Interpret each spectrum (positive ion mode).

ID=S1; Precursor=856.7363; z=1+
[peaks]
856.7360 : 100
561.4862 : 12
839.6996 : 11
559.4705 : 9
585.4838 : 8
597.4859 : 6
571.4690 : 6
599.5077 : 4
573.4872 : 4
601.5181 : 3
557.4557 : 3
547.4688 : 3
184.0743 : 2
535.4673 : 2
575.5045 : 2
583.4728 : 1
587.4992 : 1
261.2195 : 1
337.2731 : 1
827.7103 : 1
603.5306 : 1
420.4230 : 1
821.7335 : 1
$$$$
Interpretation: Ion formula C54H98NO6+; adduct and structure open. Likely class: Glycerolipids. Retention time: 595 s.
Peak formulas, by exact mass: 184.0743 C12H10NO+ | 261.2195 C18H29O+ | 337.2731 C21H37O3+ | 547.4688 C35H63O4+ | 557.4557 C36H61O4+ | 559.4705 C36H63O4+ | 561.4862 C36H65O4+ | 571.4690 C37H63O4+ | 573.4872 C37H65O4+ | 575.5045 C37H67O4+ | 583.4728 C38H63O4+ | 585.4838 C38H65O4+ | 587.4992 C38H67O4+ | 597.4859 C39H65O4+ | 601.5181 C39H69O4+ | 603.5306 C39H71O4+ | 827.7103 C53H95O6+ loss of CH3N | 856.7360 C54H98NO6+ precursor

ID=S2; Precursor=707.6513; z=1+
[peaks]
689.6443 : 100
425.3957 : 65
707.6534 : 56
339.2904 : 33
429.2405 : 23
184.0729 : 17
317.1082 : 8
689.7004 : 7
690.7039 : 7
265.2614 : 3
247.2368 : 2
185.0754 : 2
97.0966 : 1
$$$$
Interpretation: Best ion formula, uncertain: C45H87O5+. Retention time: 580 s.
Peak formulas, by exact mass: 184.0729 C9H12O4+• | 339.2904 C21H39O3+ | 425.3957 C27H53O3+ | 689.6443 C45H85O4+ loss of H2O | 707.6534 C45H87O5+ precursor

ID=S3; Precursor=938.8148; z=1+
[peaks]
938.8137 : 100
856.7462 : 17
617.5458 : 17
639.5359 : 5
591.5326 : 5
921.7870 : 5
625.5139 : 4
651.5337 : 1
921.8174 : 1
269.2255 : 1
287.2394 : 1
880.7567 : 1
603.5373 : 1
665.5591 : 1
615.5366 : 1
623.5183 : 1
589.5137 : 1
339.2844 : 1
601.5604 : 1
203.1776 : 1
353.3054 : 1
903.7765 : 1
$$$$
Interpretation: Lipid: TG 57:6 (C60H104O6, [M+NH4]+). Retention time: 631 s.
Peak formulas, by exact mass: 269.2255 C20H29+ | 591.5326 C38H71O4+ | 615.5366 C40H71O4+ | 617.5458 C40H73O4+ | 625.5139 C41H69O4+ | 639.5359 C42H71O4+ | 651.5337 C43H71O4+ | 856.7462 C55H100O6+• | 921.7870 C60H105O6+ loss of NH3 | 938.8137 C60H108NO6+ precursor

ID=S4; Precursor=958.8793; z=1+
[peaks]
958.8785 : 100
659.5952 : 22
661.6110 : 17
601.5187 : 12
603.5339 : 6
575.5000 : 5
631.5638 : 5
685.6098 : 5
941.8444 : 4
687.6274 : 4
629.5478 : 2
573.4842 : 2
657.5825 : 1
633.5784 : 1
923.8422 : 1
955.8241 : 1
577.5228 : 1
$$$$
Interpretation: Ion formula C61H116NO6+; adduct and structure open. Retention time: 667 s.
Peak formulas, by exact mass: 573.4842 C37H65O4+ | 575.5000 C37H67O4+ | 601.5187 C39H69O4+ | 603.5339 C39H71O4+ | 629.5478 C41H73O4+ | 631.5638 C41H75O4+ | 633.5784 C41H77O4+ | 657.5825 C43H77O4+ | 659.5952 C43H79O4+ | 661.6110 C43H81O4+ | 685.6098 C45H81O4+ | 687.6274 C45H83O4+ | 958.8785 C61H116NO6+ precursor

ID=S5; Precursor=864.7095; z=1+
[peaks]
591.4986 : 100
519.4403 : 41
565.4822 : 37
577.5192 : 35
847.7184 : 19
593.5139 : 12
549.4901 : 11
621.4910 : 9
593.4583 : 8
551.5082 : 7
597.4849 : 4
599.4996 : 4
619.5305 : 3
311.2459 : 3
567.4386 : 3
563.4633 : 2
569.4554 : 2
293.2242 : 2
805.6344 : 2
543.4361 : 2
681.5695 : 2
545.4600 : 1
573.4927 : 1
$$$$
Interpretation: triacylglycerol; TG 52:8; C55H90O6; [M+NH4]+. Retention time: 571 s.
Peak formulas, by exact mass: 519.4403 C33H59O4+ | 565.4822 C35H65O5+ | 577.5192 C37H69O4+ | 591.4986 C37H67O5+ | 593.4583 C39H61O4+ | 593.5139 C37H69O5+ | 597.4849 C39H65O4+

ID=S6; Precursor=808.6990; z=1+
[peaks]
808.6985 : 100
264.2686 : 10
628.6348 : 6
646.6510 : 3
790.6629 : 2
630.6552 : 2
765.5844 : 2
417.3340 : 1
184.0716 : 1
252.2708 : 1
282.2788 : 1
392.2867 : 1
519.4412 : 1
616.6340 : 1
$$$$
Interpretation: C49H94NO7+; most likely C49H95NO8 as [M+H-H2O]+. No structure assigned. Likely class: Sphingolipids. Retention time: 519 s.
Peak formulas, by exact mass: 264.2686 C18H34N+ | 282.2788 C18H36NO+ | 417.3340 C27H45O3+ | 519.4412 C33H59O4+ | 616.6340 C42H82NO+ | 628.6348 C43H82NO+ | 630.6552 C43H84NO+ | 646.6510 C43H84NO2+ | 790.6629 C49H90O7+• | 808.6985 C49H94NO7+ precursor

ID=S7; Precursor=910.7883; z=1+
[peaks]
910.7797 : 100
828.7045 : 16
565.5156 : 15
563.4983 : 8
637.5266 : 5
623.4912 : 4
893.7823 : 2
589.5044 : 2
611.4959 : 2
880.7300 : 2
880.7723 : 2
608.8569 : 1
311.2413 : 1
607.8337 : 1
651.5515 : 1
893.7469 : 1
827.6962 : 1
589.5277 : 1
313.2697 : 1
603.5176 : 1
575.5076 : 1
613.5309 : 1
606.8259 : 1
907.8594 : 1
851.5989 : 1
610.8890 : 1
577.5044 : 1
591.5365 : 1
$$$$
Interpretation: Ion formula C58H104NO6+; adduct and structure open. Retention time: 621 s.
Peak formulas, by exact mass: 565.5156 C36H69O4+ | 589.5044 C37H67NO4+• | 623.4912 C40H65NO4+• | 637.5266 C38H71NO6+• | 651.5515 C40H75O6+ | 828.7045 C52H94NO6+ loss of C6H10 | 880.7723 C57H102NO5+ loss of CH2O | 893.7823 C58H103NO5+• | 910.7797 C58H104NO6+ precursor

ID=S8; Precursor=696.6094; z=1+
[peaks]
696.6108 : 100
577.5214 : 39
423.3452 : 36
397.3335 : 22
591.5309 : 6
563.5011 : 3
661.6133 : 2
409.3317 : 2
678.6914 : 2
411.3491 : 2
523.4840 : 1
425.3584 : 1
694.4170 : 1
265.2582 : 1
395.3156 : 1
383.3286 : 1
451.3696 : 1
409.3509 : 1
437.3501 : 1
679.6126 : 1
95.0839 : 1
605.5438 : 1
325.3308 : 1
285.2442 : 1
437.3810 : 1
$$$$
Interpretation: Ion formula C42H82NO6+; adduct and structure open. Retention time: 544 s.
Peak formulas, by exact mass: 409.3317 C25H45O4+ | 423.3452 C26H47O4+ | 563.5011 C36H67O4+ | 591.5309 C38H71O4+ | 696.6108 C42H82NO6+ precursor

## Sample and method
Organism: Mus musculus
Study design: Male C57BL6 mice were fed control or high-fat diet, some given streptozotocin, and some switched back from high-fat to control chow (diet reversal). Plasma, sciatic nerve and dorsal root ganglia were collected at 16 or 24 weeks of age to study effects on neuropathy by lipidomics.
Sample metadata: treatment: control diet; strain: C57BL/6; time: 16 weeks of age; material: sciatic nerve
Project: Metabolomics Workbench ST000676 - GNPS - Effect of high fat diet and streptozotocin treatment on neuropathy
